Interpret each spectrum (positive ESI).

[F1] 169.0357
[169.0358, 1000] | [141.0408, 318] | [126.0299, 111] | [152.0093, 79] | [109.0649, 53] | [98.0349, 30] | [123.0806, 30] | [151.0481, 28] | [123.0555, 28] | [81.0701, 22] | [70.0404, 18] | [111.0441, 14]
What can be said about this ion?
Level 3: C5H4N4O3 | [M+H]+ | Uric acid or isomer | O=c1[nH]c(=O)c2[nH]c(=O)[nH]c2[nH]1. Belongs to Imidazopyrimidines. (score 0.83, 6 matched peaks). RT 0.4 min.
Peak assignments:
- 98.0349 C3H4N3O+ (loss of C2HNO2)
- 126.0299 C4H4N3O2+ (loss of HNCO)
- 141.0408 C4H5N4O2+ (loss of CO)
- 169.0358 C5H5N4O3+ (precursor)

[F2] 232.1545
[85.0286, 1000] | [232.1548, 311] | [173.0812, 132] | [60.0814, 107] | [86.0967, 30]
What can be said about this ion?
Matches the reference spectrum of CAR 4:0: C11H22NO4, ion [M]+. The spectrum gives chain length, not branching or attachment site. Belongs to acylcarnitine. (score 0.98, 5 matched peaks). RT 0.4 min.
Peak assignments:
- 60.0814 C3H10N+
- 85.0286 C4H5O2+
- 173.0812 C8H13O4+ (loss of C3H9N)
- 232.1548 C11H22NO4+ (precursor)

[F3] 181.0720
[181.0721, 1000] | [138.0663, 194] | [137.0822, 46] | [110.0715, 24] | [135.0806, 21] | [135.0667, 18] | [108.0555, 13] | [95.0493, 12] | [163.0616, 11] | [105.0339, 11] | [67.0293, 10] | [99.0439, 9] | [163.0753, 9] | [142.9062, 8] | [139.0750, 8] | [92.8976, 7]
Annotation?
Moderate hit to Theobromine, Cn1cnc2c1c(=O)[nH]c(=O)n2C; C7H8N4O2 as [M+H]+. The formula is firmer than the structure. (Imidazopyrimidines). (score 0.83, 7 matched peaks). RT 0.5 min.
Peak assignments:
- 67.0293 C3H3N2+
- 108.0555 C5H6N3+ (loss of C2H3NO2)
- 110.0715 C5H8N3+ (loss of C2HNO2)
- 135.0667 C6H7N4+ (loss of CH2O2)
- 137.0822 C6H9N4+ (loss of CO2)
- 138.0663 C6H8N3O+ (loss of HNCO)
- 163.0616 C7H7N4O+ (loss of H2O)
- 181.0721 C7H9N4O2+ (precursor)

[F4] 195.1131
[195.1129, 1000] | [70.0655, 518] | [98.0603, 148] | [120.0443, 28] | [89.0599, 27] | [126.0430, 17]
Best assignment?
The ion is C10H15N2O2+. Class: Carboxylic acids and derivatives. Estimated probability 1.00. RT 0.6 min.
Peak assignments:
- 70.0655 C4H8N+
- 98.0603 C5H8NO+ (loss of C5H7NO)
- 120.0443 C7H6NO+ (loss of C3H9NO)
- 195.1129 C10H15N2O2+ (precursor)

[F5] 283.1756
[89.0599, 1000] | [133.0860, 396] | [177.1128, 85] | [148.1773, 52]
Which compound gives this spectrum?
[M+H]+ of C12H26O7: Hexaethylene glycol, OCCOCCOCCOCCOCCOCCO. Class: Organooxygen compounds. Estimated probability 0.94. RT 1.5 min.
Possible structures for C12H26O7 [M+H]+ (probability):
- Hexaethylene glycol, OCCOCCOCCOCCOCCOCCO, p=0.94
- none of these, p=0.06
Peak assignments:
- 89.0599 C4H9O2+ (*CCOCCO)
- 133.0860 C6H13O3+ (*CCOCCOCCO)
- 177.1128 C8H17O4+ (*CCOCCOCCOCCO)

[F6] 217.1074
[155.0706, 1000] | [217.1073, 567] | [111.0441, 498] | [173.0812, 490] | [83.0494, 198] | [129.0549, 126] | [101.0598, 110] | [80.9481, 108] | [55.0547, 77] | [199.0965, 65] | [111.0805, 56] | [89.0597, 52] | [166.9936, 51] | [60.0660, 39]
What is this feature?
Ion formula probably C10H17O5+. Estimated probability 0.85. RT 2.4 min.
Peak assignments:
- 55.0547 C4H7+
- 83.0494 C5H7O+
- 89.0597 C4H9O2+
- 101.0598 C5H9O2+
- 111.0441 C6H7O2+
- 111.0805 C7H11O+
- 129.0549 C6H9O3+ (loss of C4H8O2)
- 155.0706 C8H11O3+ (loss of C2H6O2)
- 173.0812 C8H13O4+ (loss of C2H4O)
- 199.0965 C10H15O4+ (loss of H2O)
- 217.1073 C10H17O5+ (precursor)

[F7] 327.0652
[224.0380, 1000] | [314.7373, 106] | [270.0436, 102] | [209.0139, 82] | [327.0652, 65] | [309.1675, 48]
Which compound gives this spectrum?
Likely formula C13H14N2O6S ([M+H]+, ion C13H15N2O6S+). Estimated probability 0.95. RT 2.8 min.
Peak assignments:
- 224.0380 C10H10NO3S+
- 270.0436 C11H12NO5S+ (loss of C2H3NO)
- 327.0652 C13H15N2O6S+ (precursor)

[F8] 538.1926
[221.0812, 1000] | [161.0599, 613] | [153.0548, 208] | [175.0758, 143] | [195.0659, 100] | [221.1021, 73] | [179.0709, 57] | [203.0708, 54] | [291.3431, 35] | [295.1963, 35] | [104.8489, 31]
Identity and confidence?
Ion formula probably C25H32NO12+. Estimated probability 0.58. RT 2.9 min.
Peak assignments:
- 153.0548 C8H9O3+
- 161.0599 C10H9O2+
- 175.0758 C11H11O2+
- 179.0709 C10H11O3+
- 195.0659 C10H11O4+
- 203.0708 C12H11O3+
- 221.0812 C12H13O4+
- 221.1021 C9H17O6+

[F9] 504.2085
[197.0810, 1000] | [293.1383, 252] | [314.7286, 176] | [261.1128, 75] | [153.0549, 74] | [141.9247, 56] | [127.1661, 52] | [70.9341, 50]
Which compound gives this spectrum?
Likely formula C22H30O12 ([M+NH4]+, ion C22H34NO12+). Estimated probability 0.95. RT 2.9 min.
Peak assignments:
- 153.0549 C8H9O3+
- 197.0810 C10H13O4+
- 261.1128 C15H17O4+
- 293.1383 C16H21O5+

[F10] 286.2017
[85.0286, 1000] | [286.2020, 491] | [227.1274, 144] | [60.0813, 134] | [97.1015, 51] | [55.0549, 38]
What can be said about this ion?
Level 3: CAR 8:1 | C15H27NO4 | [M+H]+. RT 2.9 min.
Peak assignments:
- 60.0813 C3H10N+
- 85.0286 C4H5O2+
- 97.1015 C7H13+
- 227.1274 C12H19O4+ (loss of C3H9N)
- 286.2020 C15H28NO4+ (precursor)

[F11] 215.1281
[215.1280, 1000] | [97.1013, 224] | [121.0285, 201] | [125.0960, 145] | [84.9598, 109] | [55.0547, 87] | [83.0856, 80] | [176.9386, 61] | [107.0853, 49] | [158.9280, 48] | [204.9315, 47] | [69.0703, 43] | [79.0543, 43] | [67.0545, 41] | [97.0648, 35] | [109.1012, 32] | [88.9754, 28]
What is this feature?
The ion is C11H19O4+. Estimated probability 0.98. RT 2.9 min.
Possible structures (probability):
- Ethylene azelate, O=C1CCCCCCCC(=O)OCCO1 as [M+H]+, p=0.30
- 9-(2-hydroxyethoxy)-9-oxononanoic acid, O=C(O)CCCCCCCC(=O)OCCO as [M+H-H2O]+ (in silico), p=0.05
- none of these, p=0.65
Peak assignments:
- 55.0547 C4H7+
- 67.0545 C5H7+
- 69.0703 C5H9+
- 79.0543 C6H7+
- 83.0856 C6H11+
- 97.0648 C6H9O+
- 97.1013 C7H13+
- 107.0853 C8H11+
- 109.1012 C8H13+
- 125.0960 C8H13O+ (loss of C3H6O3)
- 215.1280 C11H19O4+ (precursor)

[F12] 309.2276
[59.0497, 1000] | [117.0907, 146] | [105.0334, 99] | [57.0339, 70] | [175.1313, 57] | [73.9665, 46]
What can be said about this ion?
Likely formula C15H32O6 ([M+H]+, ion C15H33O6+). Class: Organooxygen compounds. Estimated probability 0.99. RT 3.0 min.
Possible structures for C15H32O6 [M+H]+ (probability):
- PPG (5), CC(O)COC(C)COC(C)COC(C)COC(C)CO, p=0.28
- CC(O)COCC(C)OC(C)COCC(C)OC(C)CO, p=0.08
- CC(O)COC(C)COCC(C)OCC(C)OCC(C)O, p=0.04
- OCCCOCCCOCCCOCCCOCCCO, p=0.03
- none of these, p=0.57
Peak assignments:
- 57.0339 C3H5O+
- 59.0497 C3H7O+
- 105.0334 C7H5O+
- 117.0907 C6H13O2+

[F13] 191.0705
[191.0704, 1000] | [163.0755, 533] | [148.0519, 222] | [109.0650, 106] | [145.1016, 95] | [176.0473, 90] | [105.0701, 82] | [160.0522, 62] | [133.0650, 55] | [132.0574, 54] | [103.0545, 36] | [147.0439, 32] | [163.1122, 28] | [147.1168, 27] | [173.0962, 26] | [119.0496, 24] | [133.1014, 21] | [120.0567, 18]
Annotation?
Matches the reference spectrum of 3,4-Dimethoxycinnamic acid. Formula C11H12O4, ion [M+H-H2O]+, structure COc1ccc(C=CC(=O)O)cc1OC. Compound class: Phenylpropanoids and polyketides / Cinnamic acids and derivatives. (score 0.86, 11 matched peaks). RT 3.0 min.
Peak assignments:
- 103.0545 C8H7+ (loss of C3H4O3)
- 105.0701 C8H9+ (loss of C3H2O3)
- 119.0496 C8H7O+ (loss of C3H4O2)
- 132.0574 C9H8O+•
- 133.0650 C9H9O+ (loss of C2H2O2)
- 147.0439 C9H7O2+ coumaroyl acylium
- 148.0519 C9H8O2+•
- 160.0522 C10H8O2+•
- 163.0755 C10H11O2+ (loss of CO)
- 176.0473 C10H8O3+•
- 191.0704 C11H11O3+ (precursor)

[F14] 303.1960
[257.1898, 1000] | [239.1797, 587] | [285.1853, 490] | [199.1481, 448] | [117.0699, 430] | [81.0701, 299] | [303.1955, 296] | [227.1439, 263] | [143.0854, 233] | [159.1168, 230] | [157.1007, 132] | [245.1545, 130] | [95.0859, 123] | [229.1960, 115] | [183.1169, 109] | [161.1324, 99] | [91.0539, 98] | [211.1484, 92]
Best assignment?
The ion is C19H27O3+. Estimated probability 1.00. RT 3.0 min.
Peak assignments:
- 81.0701 C6H9+
- 91.0539 C7H7+
- 95.0859 C7H11+
- 117.0699 C9H9+
- 143.0854 C11H11+
- 157.1007 C12H13+
- 159.1168 C12H15+
- 161.1324 C12H17+
- 183.1169 C14H15+
- 199.1481 C15H19+
- 211.1484 C16H19+ (loss of C3H8O3)
- 227.1439 C16H19O+ (loss of C3H8O2)
- 229.1960 C17H25+ (loss of C2H2O3)
- 239.1797 C18H23+ (loss of CH2O2 + H2O)
- 245.1545 C16H21O2+ (loss of C3H6O)
- 257.1898 C18H25O+ (loss of CH2O2)
- 285.1853 C19H25O2+ (loss of H2O)
- 303.1955 C19H27O3+ (precursor)

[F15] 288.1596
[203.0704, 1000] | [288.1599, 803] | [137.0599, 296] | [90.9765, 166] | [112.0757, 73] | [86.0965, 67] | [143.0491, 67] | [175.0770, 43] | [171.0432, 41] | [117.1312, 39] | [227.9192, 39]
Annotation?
The ion is C17H22NO3+. Class: Phenols. Estimated probability 1.00. RT 3.2 min.
Peak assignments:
- 86.0965 C5H12N+
- 112.0757 C6H10NO+
- 137.0599 C8H9O2+
- 143.0491 C10H7O+
- 203.0704 C12H11O3+ (loss of C5H11N)
- 288.1599 C17H22NO3+ (precursor)

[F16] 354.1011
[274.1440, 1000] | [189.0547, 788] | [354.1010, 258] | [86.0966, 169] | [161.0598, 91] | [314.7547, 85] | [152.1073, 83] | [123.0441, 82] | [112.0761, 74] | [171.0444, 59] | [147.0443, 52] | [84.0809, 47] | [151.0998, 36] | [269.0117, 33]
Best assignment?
Likely formula C16H19NO6S ([M+H]+, ion C16H20NO6S+). Estimated probability 0.97. RT 3.3 min.
Possible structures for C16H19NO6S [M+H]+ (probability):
- O=C(C=CC=Cc1ccc(O)c(OS(=O)(=O)O)c1)N1CCCCC1 (in silico), p=0.08
- O=C(C=CC=Cc1ccc(OS(=O)(=O)O)c(O)c1)N1CCCCC1 (in silico), p=0.07
- none of these, p=0.85
Peak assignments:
- 84.0809 C5H10N+
- 86.0966 C5H12N+
- 112.0761 C6H10NO+
- 123.0441 C7H7O2+
- 147.0443 C9H7O2+
- 152.1073 C9H14NO+
- 161.0598 C10H9O2+
- 171.0444 C11H7O2+
- 189.0547 C11H9O3+
- 274.1440 C16H20NO3+ (loss of SO3)
- 354.1010 C16H20NO6S+ (precursor)

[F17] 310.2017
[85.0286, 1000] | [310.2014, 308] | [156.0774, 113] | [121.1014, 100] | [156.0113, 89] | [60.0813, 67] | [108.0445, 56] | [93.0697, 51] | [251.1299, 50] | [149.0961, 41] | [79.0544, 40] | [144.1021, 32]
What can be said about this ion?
The ion is C17H28NO4+. Class: Fatty Acyls. Estimated probability 0.94. RT 3.3 min.
Peak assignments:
- 60.0813 C3H10N+
- 85.0286 C4H5O2+
- 93.0697 C7H9+
- 108.0445 C6H6NO+
- 121.1014 C9H13+
- 149.0961 C10H13O+
- 310.2014 C17H28NO4+ (precursor)

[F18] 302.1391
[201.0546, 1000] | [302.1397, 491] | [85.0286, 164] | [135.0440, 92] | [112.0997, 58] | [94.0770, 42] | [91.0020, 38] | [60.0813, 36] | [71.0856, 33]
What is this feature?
The ion is C17H20NO4+. Estimated probability 0.99. RT 3.4 min.
Peak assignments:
- 85.0286 C4H5O2+
- 135.0440 C8H7O2+
- 201.0546 C12H9O3+
- 302.1397 C17H20NO4+ (precursor)

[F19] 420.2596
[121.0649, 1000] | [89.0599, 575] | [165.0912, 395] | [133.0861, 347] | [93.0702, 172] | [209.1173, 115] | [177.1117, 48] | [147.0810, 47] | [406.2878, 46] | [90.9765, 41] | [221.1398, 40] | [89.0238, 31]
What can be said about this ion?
The ion is C20H38NO8+. Class: Phenol ethers. Estimated probability 1.00. RT 3.4 min.
Peak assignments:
- 89.0599 C4H9O2+
- 93.0702 C7H9+
- 121.0649 C8H9O+
- 133.0861 C6H13O3+
- 147.0810 C10H11O+
- 165.0912 C10H13O2+
- 177.1117 C8H17O4+
- 209.1173 C12H17O3+

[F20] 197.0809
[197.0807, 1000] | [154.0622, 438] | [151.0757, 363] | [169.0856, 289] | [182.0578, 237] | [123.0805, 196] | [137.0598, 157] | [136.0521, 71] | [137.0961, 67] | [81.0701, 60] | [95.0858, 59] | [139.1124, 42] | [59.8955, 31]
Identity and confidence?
Likely formula C10H12O4 ([M+H]+, ion C10H13O4+). Estimated probability 0.97. RT 3.4 min.
Possible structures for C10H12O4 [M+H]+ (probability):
- 2,6-dimethoxy-3,5-dimethylcyclohexa-2,5-diene-1,4-dione, COC1=C(C)C(=O)C(C)=C(OC)C1=O, p=0.07
- Aurantiogliocladin, COC1=C(OC)C(=O)C(C)=C(C)C1=O, p=0.05
- 4,5-dimethoxy-3,6-dimethylcyclohexa-3,5-diene-1,2-dione, COC1=C(C)C(=O)C(=O)C(C)=C1OC, p=0.04
- none of these, p=0.84
Peak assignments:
- 81.0701 C6H9+
- 95.0858 C7H11+
- 123.0805 C8H11O+ (loss of C2H2O3)
- 136.0521 C8H8O2+•
- 137.0598 C8H9O2+ (loss of C2H4O2)
- 151.0757 C9H11O2+ (loss of CH2O2)
- 154.0622 C8H10O3+•
- 169.0856 C9H13O3+ (loss of CO)
- 182.0578 C9H10O4+•
- 197.0807 C10H13O4+ (precursor)

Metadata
Organism or sample type: Homo sapiens
Acquired on: Q Exactive
Run details: material: plasma; clinical group: osteoarthritis
Dataset: 05122022 Osteoarthritis plasma
Accession: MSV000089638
